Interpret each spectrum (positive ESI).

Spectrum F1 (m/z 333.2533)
above 33% of base peak | 333.2531 [precursor]
8-33% | 57.0706 [C4H9+], 259.1804 [C16H23N2O+ (loss of C4H10O)]
below 8% | 83.0860 [C6H11+], 91.0546 [C7H7+], 95.0858 [C7H11+], 109.1016 [C8H13+], 110.0602 [C6H8NO+], 135.1167 [C10H15+], 166.1224 [C10H16NO+], 191.1788, 193.1331 [C11H17N2O+], 194.1183 [C11H16NO2+], 203.1182 [C12H15N2O+], 249.1956, 250.1793, 277.1910 [C16H25N2O2+ (loss of C4H8)], 315.2433 [C20H31N2O+ (loss of H2O)]
Call: Ion C20H33N2O2+, likely [M+H]+ of C20H32N2O2; structure open. Class: Benzene and substituted derivatives. Retention 2.5 min.
Candidates for C20H32N2O2 [M+H]+, with the chance of each: 0.20 CC(C)(C)C(=O)Nc1cc(NC(=O)C(C)(C)C)cc(C(C)(C)C)c1 (in silico) | 0.80 other

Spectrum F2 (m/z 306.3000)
above 33% of base peak | 57.0707 [C4H9+], 71.0862 [C5H11+], 85.1017 [C6H13+], 89.0602, 107.0705 [C4H11O3+]
8-33% | 149.0234, 289.2739 [C17H37O3+ (loss of NH3)]
below 8% | 69.0704, 79.0998, 81.0702 [C6H9+], 84.0115, 91.0546, 99.1174, 113.1322 [C8H17+], 119.0859, 123.1168, 124.8896, 126.0040, 127.1486, 133.0646, 147.8731
Call: Ion C17H40NO3+, likely [M+NH4]+ of C17H36O3; structure open. Class: Organooxygen compounds. Retention 4.5 min.
Candidates for C17H36O3 [M+NH4]+, with the chance of each: 0.16 2-(2-tridecoxyethoxy)ethanol, CCCCCCCCCCCCCOCCOCCO | 0.84 other

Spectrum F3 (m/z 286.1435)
above 33% of base peak | 201.0542 [C12H9O3+ (loss of C5H11N)], 286.1433 [precursor]
8-33% | 135.0439 [C8H7O2+], 143.0489 [C10H7O+], 171.0436 [C11H7O2+], 195.1376, 269.1740
below 8% | 69.0705 [C5H9+], 84.0812, 86.0969, 109.1014, 112.0758 [C6H10NO+], 115.0541 [C9H7+], 135.0801, 137.0960, 139.0750, 146.0919, 149.1320, 151.1480, 167.1426, 173.0591, 191.1428, 193.1582, 202.0575
Call: Composition C17H20NO3+; not identified further. Class: Benzodioxoles. Retention 2.2 min.

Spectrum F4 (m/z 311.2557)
above 33% of base peak | 311.2553 [precursor]
8-33% | 69.0705 [C5H9+]
below 8% | 55.0550 [C4H7+], 57.0705 [C4H9+], 67.0547 [C5H7+], 71.0862 [C5H11+], 72.0128, 72.0447, 76.0764, 81.0702 [C6H9+], 83.0859 [C6H11+], 85.1016 [C6H13+], 93.0700 [C7H9+], 95.0859 [C7H11+], 97.1015 [C7H13+], 107.0856 [C8H11+], 109.1012 [C8H13+], 116.9677, 121.1010 [C9H13+], 123.1170 [C9H15+], 135.1170 [C10H15+], 150.1282, 183.1375, 200.0431, 209.1168, 237.1120, 279.2323
Call: Ion C17H36NaO3+, likely [M+Na]+ of C17H36O3; structure open. This ion alone may not settle the call. Retention 4.4 min.

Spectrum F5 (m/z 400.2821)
above 33% of base peak | 400.2817 [precursor]
8-33% | 85.0288 [C4H5O2+]
below 8% | 57.0706 [C4H9+], 58.0658 [C3H8N+], 60.9229, 73.0290 [C3H5O2+], 81.0704 [C6H9+], 89.0599, 109.1014 [C8H13+], 121.1016 [C9H13+], 123.1165 [C9H15+], 138.0529 [C5H9NNaO2+], 141.9975
Call: Composition C23H39NNaO3+; not identified further. Class: Carboxylic acids and derivatives. This ion alone may not settle the call. Retention 4.6 min.

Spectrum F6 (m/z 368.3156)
above 33% of base peak | 84.0813 [C5H10N+], 130.0862 [C6H12NO2+], 368.3159 [precursor]
8-33% | 57.0706 [C4H9+], 67.0549 [C5H7+], 71.0862 [C5H11+], 81.0704 [C6H9+], 95.0860 [C7H11+], 104.0709 [C4H10NO2+], 323.3308
below 8% | 55.0549 [C4H7+], 69.0706 [C5H9+], 70.0658 [C4H8N+], 83.0861 [C6H11+], 85.1015 [C6H13+], 92.0216, 97.1016 [C7H13+], 109.1013 [C8H13+], 116.0707 [C5H10NO2+], 123.1170, 228.1964, 350.3070
Call: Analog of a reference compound (CCCCCCCCCCCCCCCC(=O)NC(C(=O)O)C(C)C); mass difference +12.0000, +C. So [M+H]+ of C22H41NO3. The scaffold is a hypothesis. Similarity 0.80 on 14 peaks. Retention 5.7 min.

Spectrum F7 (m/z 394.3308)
above 33% of base peak | 84.0812 [C5H10N+], 130.0862 [C6H12NO2+], 394.3301 [precursor]
8-33% | 57.0705 [C4H9+], 71.0861 [C5H11+], 149.0230, 150.0264, 151.0277, 217.0181, 218.0212, 376.2569, 377.2607
below 8% | 67.0548 [C5H7+], 69.0705, 72.0893, 81.0703, 83.0860, 97.1018, 98.9406, 109.1016, 131.0901, 201.0439, 219.0544
Call: Composition C24H44NO3+; not identified further. Class: Carboxylic acids and derivatives. Retention 5.9 min.

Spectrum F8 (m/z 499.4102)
above 33% of base peak | 84.0813 [C5H10N+]
8-33% | 98.0968 [C6H12N+], 143.1178 [C7H15N2O+], 173.1281 [C8H17N2O2+], 219.1337 [C9H19N2O4+]
below 8% | 57.0707, 59.0611, 71.0861, 95.0859, 141.1023 [C7H13N2O+], 364.3560, 423.3937, 453.4058 [C27H53N2O3+ (loss of CH2O2)], 481.4006 [C28H53N2O4+ (loss of H2O)]
Call: Best formula C28H54N2O5 as [M+H]+; not identified further. Retention 6.8 min.

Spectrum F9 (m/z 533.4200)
above 33% of base peak | 71.0498 [C4H7O+], 99.0444 [C5H7O2+], 131.0703 [C6H11O3+], 515.4074
8-33% | 67.0549 [C5H7+], 79.0548 [C6H7+], 81.0704 [C6H9+], 83.0858 [C6H11+], 92.0241, 93.0703 [C7H9+], 95.0859 [C7H11+], 101.0601 [C5H9O2+], 119.0852 [C9H11+], 145.1008 [C11H13+], 465.3711
below 8% | 69.0704 [C5H9+], 100.1124, 105.0699 [C8H9+], 107.0858 [C8H11+], 109.1016 [C8H13+], 120.0804, 129.0544 [C6H9O3+], 133.1011 [C10H13+], 135.1163 [C10H15+], 161.1325 [C12H17+], 199.1117 [C14H15O+], 201.1624, 483.3872
Call: Tentative composition C33H57O5+. Retention 7.1 min.

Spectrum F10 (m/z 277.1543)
above 33% of base peak | 70.0658 [C4H8N+], 96.0448 [C5H6NO+], 149.0595 [C9H9O2+], 216.1379 [C14H18NO+ (loss of CH3NO2)], 260.1275
8-33% | 57.0706 [C4H9+], 69.0341 [C4H5O+], 113.0711 [C5H9N2O+], 121.0283 [C7H5O2+], 133.0649 [C9H9O+], 157.0494, 175.1113 [C12H15O+], 183.0418, 185.0708, 191.1064 [C12H15O2+ (loss of C3H6N2O)], 193.1339 [C11H17N2O+ (loss of C4H4O2)], 203.1185 [C12H15N2O+ (loss of C3H6O2)], 217.0973 [C12H13N2O2+ (loss of C3H8O)], 229.0013, 261.0294
below 8% | 58.0658 [C3H8N+], 99.0808 [C6H11O+], 135.0808 [C9H11O+], 147.0806 [C10H11O+], 160.0756 [C10H10NO+], 217.0186, 217.1219 [C14H17O2+ (loss of CH4N2O)], 259.1429
Call: Composition C15H21N2O3+; not identified further. Retention 1.9 min.

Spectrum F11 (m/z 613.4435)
above 33% of base peak | 613.4429 [precursor]
8-33% | 221.1146 [C11H18NaO3+]
below 8% | 59.0611, 62.9823, 67.0550 [C5H7+], 69.0707 [C5H9+], 71.0861 [C5H11+], 73.0289 [C3H5O2+], 81.0707 [C6H9+], 86.0968, 95.0859 [C7H11+], 104.1074, 109.1014 [C8H13+], 116.9680, 195.0365, 334.2095, 335.2197 [C18H32NaO4+], 487.2803, 546.3503, 595.4331 [C36H60NaO5+ (loss of H2O)]
Call: Composition C36H62NaO6+; not identified further. This ion alone may not settle the call. Retention 5.7 min.

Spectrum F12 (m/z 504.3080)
above 33% of base peak | 86.0969 [C5H12N+]
8-33% | 62.0608 [C2H8NO+], 67.0548 [C5H7+], 71.0736, 81.0705 [C6H9+], 93.0702 [C7H9+], 95.0858 [C7H11+], 104.1073 [C5H14NO+], 124.9998 [C2H6O4P+], 163.0149 [C5H8O4P+], 184.0731 [C5H15NO4P+], 363.2884, 445.2697
below 8% | 55.0550 [C4H7+], 56.0389, 69.0705 [C5H9+], 79.0548 [C6H7+], 83.0861 [C6H11+], 92.0204, 97.1013, 98.9847, 107.0854 [C8H11+], 109.1014 [C8H13+], 121.1015 [C9H13+], 135.1165, 181.0263 [C5H10O5P+], 332.2958, 486.2935
Call: Composition C25H47NO7P+; not identified further. Class: Glycerophospholipids. Retention 3.8 min.

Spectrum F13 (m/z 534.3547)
above 33% of base peak | 104.1073 [C5H14NO+], 184.0732 [C5H15NO4P+]
8-33% | 86.0970 [C5H12N+], 475.2219, 534.3568 [precursor]
below 8% | 60.0816 [C3H10N+], 92.0206, 119.0856, 125.0000 [C2H6O4P+], 162.9556
Call: Fragments are those of a lysophosphatidylcholine. Mass fits LPC 19:2, C27H52NO7P, as [M+H]+. Double-bond position and branching are not determined. Retention 3.8 min.

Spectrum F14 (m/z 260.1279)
above 33% of base peak | 96.0448 [C5H6NO+], 149.0595 [C9H9O2+], 183.0416, 216.1380 [C14H18NO+ (loss of CO2)], 229.0023
8-33% | 82.9898, 83.0497 [C5H7O+], 117.0100, 121.0285 [C7H5O2+], 165.0308, 175.1114 [C12H15O+ (loss of C3H3NO2)], 217.1409, 260.1256
below 8% | 68.0500 [C4H6N+], 70.0657 [C4H8N+], 71.0496 [C4H7O+], 95.0858 [C7H11+], 97.0053, 98.9756, 107.0495, 109.1013, 113.0964 [C7H13O+], 135.0208, 135.0804 [C9H11O+], 147.0207, 147.0806 [C10H11O+], 149.0232, 188.1069 [C12H14NO+ (loss of C3H4O2)]
Call: Composition C15H18NO3+; not identified further. Retention 1.9 min.

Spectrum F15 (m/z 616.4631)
above 33% of base peak | 59.0499 [C3H7O+], 89.0602 [C4H9O2+], 101.0964 [C6H13O+], 145.1221 [C8H17O2+]
8-33% | 55.0550 [C4H7+], 57.0706 [C4H9+], 83.0861 [C6H11+], 87.0445 [C4H7O2+], 87.0809 [C5H11O+], 103.0757 [C5H11O2+], 131.1066 [C7H15O2+], 133.0858 [C6H13O3+], 159.1378 [C9H19O2+], 189.1483 [C10H21O3+], 203.1639 [C11H23O3+], 599.4365 [C30H63O11+ (loss of NH3)], 616.4629 [precursor]
below 8% | 69.0706, 73.0291 [C3H5O2+], 73.0654 [C4H9O+], 85.0652, 101.0600 [C5H9O2+], 117.0910 [C6H13O2+], 129.0908, 147.1013 [C7H15O3+], 175.1327, 191.1281, 205.1437 [C10H21O4+]
Call: Ion C30H66NO11+, likely [M+NH4]+ of C30H62O11; structure open. Class: Organooxygen compounds. Retention 2.3 min.

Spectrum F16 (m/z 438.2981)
above 33% of base peak | 155.0102 [C3H8O5P+], 421.2711 [C21H42O6P+ (loss of NH3)]
8-33% | 57.0707 [C4H9+], 67.0550 [C5H7+], 69.0706 [C5H9+], 71.0862 [C5H11+], 81.0703 [C6H9+], 83.0860 [C6H11+], 85.1017 [C6H13+], 95.0859 [C7H11+], 97.1016 [C7H13+], 98.9846 [H4O4P+], 105.0702 [C8H9+], 109.1017 [C8H13+]
below 8% | 111.1169 [C8H15+], 123.1170 [C9H15+], 124.0871, 149.0229 [C8H5O3+], 267.2679, 422.2756
Call: Composition C21H45NO6P+; not identified further. Retention 4.7 min.
Candidates for C21H41O6P [M+NH4]+, with the chance of each: 0.45 CPA(18:0/0:0), CCCCCCCCCCCCCCCCCC(=O)OCC1COP(=O)(O)O1 | 0.03 CCCCCCCC=CCCCCCCCCC1OCC(COP(=O)(O)O)O1 | 0.52 other

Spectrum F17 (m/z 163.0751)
above 33% of base peak | 105.0338 [C7H5O+ (loss of C3H6O)]
8-33% | 107.0492 [C7H7O+ (loss of C3H4O)], 163.0751 [precursor]
below 8% | 77.0391, 95.0497, 106.0373, 121.9661, 130.0649, 132.0810, 133.0285, 135.0805
Call: Composition C10H11O2+; not identified further. Retention 2.6 min.

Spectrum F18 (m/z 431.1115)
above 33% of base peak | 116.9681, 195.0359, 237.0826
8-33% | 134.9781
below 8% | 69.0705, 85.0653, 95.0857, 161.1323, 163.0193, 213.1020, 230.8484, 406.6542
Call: Unknown. Retention 4.7 min.

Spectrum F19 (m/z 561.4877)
above 33% of base peak | 59.0611, 81.0704 [C6H9+], 95.0861 [C7H11+], 561.4888 [precursor]
8-33% | 67.0550 [C5H7+], 83.0860 [C6H11+], 93.0703 [C7H9+], 107.0858 [C8H11+], 109.1014 [C8H13+], 121.1012 [C9H13+], 123.1170 [C9H15+], 195.0364
below 8% | 69.0706 [C5H9+], 79.0548 [C6H7+], 91.0546 [C7H7+], 97.1014 [C7H13+], 100.1126, 105.0704 [C8H9+], 116.9680, 119.0859 [C9H11+], 133.1017 [C10H13+], 135.1170 [C10H15+], 147.8396, 159.1161, 169.9939, 173.1321 [C13H17+], 175.1478 [C13H19+], 293.2468
Call: Composition C36H65O4+; not identified further. Retention 8.4 min.
Candidates for C36H66O5 [M+H-H2O]+, with the chance of each: 0.04 CCCCCCC(O)CC=CCCCCCCCC(=O)OC(=O)CCCCCCCC=CCC(O)CCCCCC | 0.04 CCCCCC=CCC(CCCCCCCCC(=O)O)OC(CC=CCCCCC)CCCCCCCCC(=O)O | 0.04 CCCCCCC(CC=CCCCCCCCC(=O)O)OC(CC=CCCCCCCCC(=O)O)CCCCCC | 0.03 CCCCCCC(O)CC=CCCCCCCCC(=O)OC(CC=CCCCCCCCC(=O)O)CCCCCC | 0.85 other

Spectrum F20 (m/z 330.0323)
above 33% of base peak | 85.0289 [C4H5O2+], 99.0444 [C5H7O2+], 109.1014, 330.0319 [precursor]
8-33% | 58.0658 [C3H8N+], 59.0610, 60.0815 [C3H10N+], 67.0548 [C5H7+], 69.0704 [C5H9+], 86.0321, 100.0475, 113.0598 [C6H9O2+], 120.0808 [C8H10N+], 121.0843, 127.1116, 181.1050, 201.0546, 228.0835, 286.0432 [C14H14ClNNaS+ (loss of CO2)]
below 8% | 57.0706 [C4H9+], 81.0705 [C6H9+], 118.0648 [C8H8N+], 140.1069, 144.1019, 163.0748 [C10H11O2+], 169.1219, 198.1120, 227.1167
Call: Best structure, with high confidence: Clopidogrel carboxylic acid, O=C(O)C(c1ccccc1Cl)N1CCc2sccc2C1 (C15H14ClNO2S, [M+Na]+). Class: Carboxylic acids and derivatives. This ion alone may not settle the call. Retention 1.9 min.

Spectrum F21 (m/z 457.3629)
above 33% of base peak | 84.0813 [C5H10N+], 98.0968 [C6H12N+]
8-33% | 143.1176 [C7H15N2O+], 173.1282 [C8H17N2O2+], 219.1335, 439.3539 [C25H47N2O4+ (loss of H2O)], 457.3626 [precursor]
below 8% | 81.0705 [C6H9+], 92.0201, 95.0859 [C7H11+], 109.1012, 141.1022 [C7H13N2O+], 322.3112, 411.3574
Call: Ion C25H49N2O5+, likely [M+H]+ of C25H48N2O5; structure open. Class: Carboxylic acids and derivatives. Retention 4.8 min.

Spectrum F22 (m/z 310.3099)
above 33% of base peak | 310.3105 [precursor]
8-33% | 58.0660 [C3H8N+]
below 8% | 57.0707 [C4H9+], 59.9927, 67.0550 [C5H7+], 69.0705 [C5H9+], 70.0174, 71.0862 [C5H11+], 81.0706 [C6H9+], 83.0863 [C6H11+], 84.0816 [C5H10N+], 92.0199, 95.0858 [C7H11+], 109.1012 [C8H13+], 133.9557, 159.1868, 193.1571, 199.0885, 209.1179, 221.9728, 255.1507
Call: Composition C20H40NO+; not identified further. Retention 3.4 min.

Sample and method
Sample origin: Homo sapiens
MS platform: Q-Exactive MS
Study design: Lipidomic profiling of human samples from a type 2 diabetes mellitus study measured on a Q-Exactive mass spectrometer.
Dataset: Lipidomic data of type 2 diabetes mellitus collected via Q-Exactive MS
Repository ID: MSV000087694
